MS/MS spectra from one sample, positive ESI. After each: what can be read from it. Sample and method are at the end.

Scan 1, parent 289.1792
191.107:100[C12H15O2+ loss of C6H10O] 151.075:75[C9H11O2+] 177.091:34[C11H13O2+] 289.180:16[C18H25O3+ (precursor)] 271.170:14[C18H23O2+ loss of H2O] 203.107:12[C13H15O2+ loss of C5H10O] 84.960:9 237.909:8 205.122:8[C13H17O2+ loss of C5H8O] 265.901:7 74.000:7 82.917:6 121.050:6 54.067:5
Call: Ion formula C18H25O3+; adduct and structure open. Retention 256 s.

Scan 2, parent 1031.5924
126.022:100[C2H8NO3S+] 70.065:44[C4H8N+] 480.276:41 462.267:34[C26H40NO4S+] 337.252:28 86.097:24[C5H12N+] 355.263:12[C24H35O2+] 72.081:10[C4H10N+] 159.117:10[C12H15+] 208.064:10[C7H14NO4S+] 161.133:8[C12H17+] 575.547:7 214.040:7 84.045:6[C4H6NO+] 572.149:6 262.718:5 84.081:5[C5H10N+] 145.957:5 185.167:5 81.968:5
Call: Ion formula C52H91N2O14S2+; adduct and structure open. Likely class: Steroids and steroid derivatives. Retention 230 s.
Ranked candidates for C26H45NO7S [2M+H]+: 30% taurohyocholic acid, CC(CCC(=O)NCCS(=O)(=O)O)C1CCC2C3C(O)C(O)C4CC(O)CCC4(C)C3CCC12C | 70% something else

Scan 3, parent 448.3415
85.029:100[C4H5O2+] 448.342:63[C27H46NO4+ (precursor)] 60.081:24[C3H10N+] 81.070:16[C6H9+] 95.085:15[C7H11+] 67.055:13[C5H7+] 93.070:12[C7H9+] 79.054:9[C6H7+] 121.101:7[C9H13+] 144.102:7[C7H14NO2+] 107.086:7[C8H11+] 69.070:6[C5H9+] 119.085:6[C9H11+] 109.101:5[C8H13+] 133.101:5[C10H13+] 91.054:4[C7H7+] 147.117:4[C11H15+] 105.070:4 83.086:4 157.050:4 135.117:3 55.055:3
Call: Ion formula C27H46NO4+; adduct and structure open. Likely class: Fatty Acyls. Retention 384 s.

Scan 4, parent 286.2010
85.028:100[C4H5O2+] 286.201:38[C15H28NO4+ (precursor)] 227.128:14[C12H19O4+ loss of C3H9N] 60.081:11[C3H10N+] 97.101:3
Call: Ion formula C15H28NO4+; adduct and structure open. Likely class: Fatty Acyls. Retention 202 s.

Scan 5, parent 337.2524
209.133:100[C16H17+] 337.254:76[C24H33O+ (precursor)] 319.242:53[C24H31+ loss of H2O] 227.143:52[C16H19O+] 91.914:9 320.242:8 293.224:7 145.101:7[C11H13+] 93.070:7[C7H9+] 280.875:6 83.086:6[C6H11+]
Call: Tentative composition C24H33O+. May be an in-source fragment. Retention 297 s.

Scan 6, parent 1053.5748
148.004:100 538.280:22 502.261:12 520.269:9 70.066:7[C4H8N+] 539.281:4 86.097:4 395.254:3
Call: Ion formula C52H90N2NaO14S2+; adduct and structure open. Likely class: Steroids and steroid derivatives. Retention 235 s.
Ranked candidates for C26H45NO7S [2M+Na]+: 13% taurohyocholic acid, CC(CCC(=O)NCCS(=O)(=O)O)C1CCC2C3C(O)C(O)C4CC(O)CCC4(C)C3CCC12C | 7% Taurocholic acid, CC(CCC(=O)NCCS(=O)(=O)O)C1CCC2C3C(O)CC4CC(O)CCC4(C)C3CC(O)C12C | 80% something else

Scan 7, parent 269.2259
269.226:100[C20H29+ (precursor)] 157.101:12[C12H13+] 185.133:12[C14H17+ loss of C6H12] 171.117:10[C13H15+ loss of C7H14] 95.086:10[C7H11+] 199.147:9 240.165:7 52.065:5 58.911:5
Call: Ion formula C20H29+; adduct and structure open. Retention 439 s.

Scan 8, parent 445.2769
129.102:100[C6H13N2O+] 84.081:61[C5H10N+] 200.140:57[C9H18N3O2+] 218.150:52[C9H20N3O3+] 86.097:32[C5H12N+] 155.118:13[C8H15N2O+] 445.280:11[C19H37N6O6+ (precursor)] 228.137:11 141.103:8[C7H13N2O+] 55.929:6
Call: Likely formula C19H36N6O6 ([M+H]+, ion C19H37N6O6+). Retention 25 s.

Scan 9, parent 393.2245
393.225:100[C20H34NaO6+ (precursor)] 375.215:15[C20H32NaO5+ loss of H2O] 357.205:5 349.197:5 318.383:3 58.084:2 80.961:2 56.078:2 50.061:2
Call: Likely formula C20H34O6 ([M+Na]+, ion C20H34NaO6+). Retention 258 s.
Ranked candidates for C20H34O6 [M+Na]+: 46% 6-keto-PGF1a, CCCCCC(O)C=CC1C(O)CC(O)C1CC(=O)CCCCC(=O)O | 5% grayanotoxin III, CC1(O)CC23CC(O)C4(O)C(CC(O)C4(C)C)C(C)(O)C2CCC1C3O | 5% 19R-Hydroxy-PGE1, CC(O)CCCC(O)C=CC1C(O)CC(=O)C1CCCCCCC(=O)O | 44% something else

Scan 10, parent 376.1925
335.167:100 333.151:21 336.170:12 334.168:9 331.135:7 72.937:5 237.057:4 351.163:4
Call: Not annotated. Retention 472 s.

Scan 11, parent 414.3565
85.028:100[C4H5O2+] 414.357:51[C24H48NO4+ (precursor)] 119.086:18[C9H11+] 60.081:6[C3H10N+] 196.088:5 264.080:5 161.817:4 54.931:4
Call: Ion formula C24H48NO4+; adduct and structure open. Likely class: Fatty Acyls. Retention 419 s.

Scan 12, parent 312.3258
312.326:100[C20H42NO+ (precursor)] 57.071:8[C4H9+] 71.086:4[C5H11+] 85.102:3[C6H13+] 60.081:2[C3H10N+] 57.034:2[C3H5O+] 194.897:2 199.113:2 72.044:2[C3H6NO+]
Call: Likely formula C20H41NO ([M+H]+, ion C20H42NO+). Retention 525 s.

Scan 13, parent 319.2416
319.242:100[C24H31+ (precursor)] 209.133:54[C16H17+] 223.148:3[C17H19+ loss of C7H12] 105.070:3[C8H9+] 120.086:3 313.762:3 78.053:2 67.054:2[C5H7+] 56.033:2
Call: Ion formula C24H31+; adduct and structure open. Retention 260 s.

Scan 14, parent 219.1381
219.139:100[C14H19O2+ (precursor)] 57.070:71[C4H9+] 157.101:63[C12H13+ loss of C2H6O2] 159.117:53[C12H15+ loss of C2H4O2] 119.085:26[C9H11+] 91.054:26[C7H7+] 117.070:23[C9H9+] 105.070:21[C8H9+] 131.086:19[C10H11+ loss of C4H8O2] 183.116:17[C14H15+ loss of 2 H2O] 121.101:16[C9H13+ loss of C5H6O2] 65.961:12
Call: Ion formula C14H19O2+; adduct and structure open. Retention 396 s.

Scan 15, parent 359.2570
267.210:100[C20H27+ loss of C3H8O3] 359.258:59[C23H35O3+ (precursor)] 183.116:49[C14H15+] 105.070:43[C8H9+] 131.086:35[C10H11+] 129.070:34[C10H9+] 117.070:30[C9H9+] 141.070:25[C11H9+] 117.960:15 169.101:14[C13H13+] 197.132:14[C15H17+] 268.215:13 91.054:13[C7H7+] 67.055:11[C5H7+] 173.133:11[C13H17+] 95.085:10[C7H11+] 145.101:10[C11H13+] 81.070:10[C6H9+] 143.085:9[C11H11+] 225.165:9[C17H21+] 57.034:7[C3H5O+] 285.221:7[C20H29O+ loss of C3H6O2] 185.134:7 201.165:6 129.973:6 104.887:6
Call: Ion formula C23H35O3+; adduct and structure open. Retention 362 s.

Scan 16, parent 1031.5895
462.267:100[C26H40NO4S+] 337.252:54 126.022:37[C2H8NO3S+] 319.242:26 480.277:21 209.132:18 227.143:17[C16H19O+] 208.064:14[C7H14NO4S+] 463.269:12 227.179:8[C17H23+] 199.148:8[C15H19+] 159.116:7[C12H15+] 213.164:7[C16H21+] 498.288:6 70.065:5[C4H8N+] 338.255:5 211.148:4[C16H19+] 86.096:4[C5H12N+] 241.195:4 147.117:4
Call: Ion formula C52H91N2O14S2+; adduct and structure open. Likely class: Steroids and steroid derivatives. Retention 261 s.
Ranked candidates for C26H45NO7S [2M+H]+: 30% Taurocholic acid, CC(CCC(=O)NCCS(=O)(=O)O)C1CCC2C3C(O)CC4CC(O)CCC4(C)C3CC(O)C12C | 70% something else

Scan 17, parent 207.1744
93.070:100[C7H9+] 115.964:69 84.960:52 207.174:29[C14H23O+ (precursor)] 71.086:18[C5H11+] 189.164:17[C14H21+ loss of H2O] 91.054:16[C7H7+] 133.975:9 119.085:9[C9H11+ loss of C5H12O] 143.997:9 149.060:7 125.987:7 184.969:6 191.778:5 184.002:5 147.116:5[C11H15+ loss of C3H8O] 99.081:5[C6H11O+] 102.970:5 107.086:4[C8H11+] 200.114:4 74.927:4
Call: Ion formula C14H23O+; adduct and structure open. Retention 251 s.

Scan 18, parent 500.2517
151.076:100[C9H11O2+] 289.180:56[C18H25O3+] 191.107:42[C12H15O2+] 141.018:18[C6H5O4+] 271.169:18[C18H23O2+] 175.075:15[C11H11O2+] 307.190:15[C18H27O4+] 290.182:5 217.087:5[C13H13O3+] 126.022:4 203.107:4[C13H15O2+] 463.271:4 417.461:3 85.028:3 421.856:3 163.075:3 320.246:3
Call: Likely formula C24H34O10 ([M+NH4]+, ion C24H38NO10+). Retention 256 s.

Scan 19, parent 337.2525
209.132:100[C16H17+] 337.252:75[C24H33O+ (precursor)] 227.143:48[C16H19O+] 319.242:47[C24H31+ loss of H2O] 210.136:8 183.117:7[C14H15+] 85.065:7[C5H9O+] 320.246:6 171.117:5[C13H15+] 211.148:5[C16H19+] 293.225:5[C22H29+ loss of C2H4O] 199.147:5 81.070:5[C6H9+] 228.147:5 237.163:4[C18H21+] 185.132:4[C14H17+] 157.101:4 155.086:3 263.178:3 225.164:3
Call: Tentative composition C24H33O+. Retention 259 s.

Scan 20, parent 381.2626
83.086:100[C6H11+] 209.118:45[C12H17O3+] 111.081:40[C7H11O+] 175.097:38[C8H15O4+] 345.244:32[C22H33O3+ loss of 2 H2O] 69.070:27[C5H9+] 157.086:26[C8H13O3+] 71.086:20[C5H11+] 55.055:19[C4H7+] 93.070:18[C7H9+] 95.086:17[C7H11+] 119.086:10[C9H11+] 131.086:9[C10H11+] 91.054:8[C7H7+] 79.054:7[C6H7+] 105.070:7[C8H9+] 363.252:6[C22H35O4+ loss of H2O] 81.070:6[C6H9+] 95.049:6[C6H7O+] 117.070:6[C9H9+] 99.081:5[C6H11O+] 191.142:5 163.839:5 133.064:5 67.055:5[C5H7+] 329.089:5 136.069:4 267.275:4
Call: Ion formula C22H37O5+; adduct and structure open. Retention 260 s.

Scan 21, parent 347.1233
347.123:100[C17H19N2O6+ (precursor)] 287.102:25[C15H15N2O4+ loss of C2H4O2] 241.098:24[C14H13N2O2+] 226.086:22[C14H12NO2+] 301.118:21[C16H17N2O4+ loss of CH2O2] 136.062:20 269.093:17[C15H13N2O3+ loss of C2H6O3] 268.097:17[C16H14NO3+ loss of CH5NO3] 182.081:16[C9H12NO3+] 166.050:15[C8H8NO3+] 138.055:9[C7H8NO2+] 164.070:8[C9H10NO2+] 311.100:8 286.106:6[C16H16NO4+ loss of CH3NO2] 240.101:5[C15H14NO2+] 319.128:5[C16H19N2O5+ loss of CO] 70.065:4[C4H8N+] 198.092:4[C13H12NO+] 290.777:4 315.774:4 252.271:4 327.397:4
Call: Tentative composition C17H19N2O6+. Retention 160 s.
Ranked candidates for C17H18N2O6 [M+H]+: 14% O=Cc1cc(CCC(=O)O)c(Cc2[nH]c(C=O)cc2CCC(=O)O)[nH]1 | 86% something else

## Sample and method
Organism: Mus musculus
MS platform: Q Exactive
Preparation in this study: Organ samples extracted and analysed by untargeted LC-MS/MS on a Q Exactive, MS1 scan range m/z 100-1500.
Sample: material: lung; sex: female
Dataset: ABX 3D Mouse Plates 22-28
MassIVE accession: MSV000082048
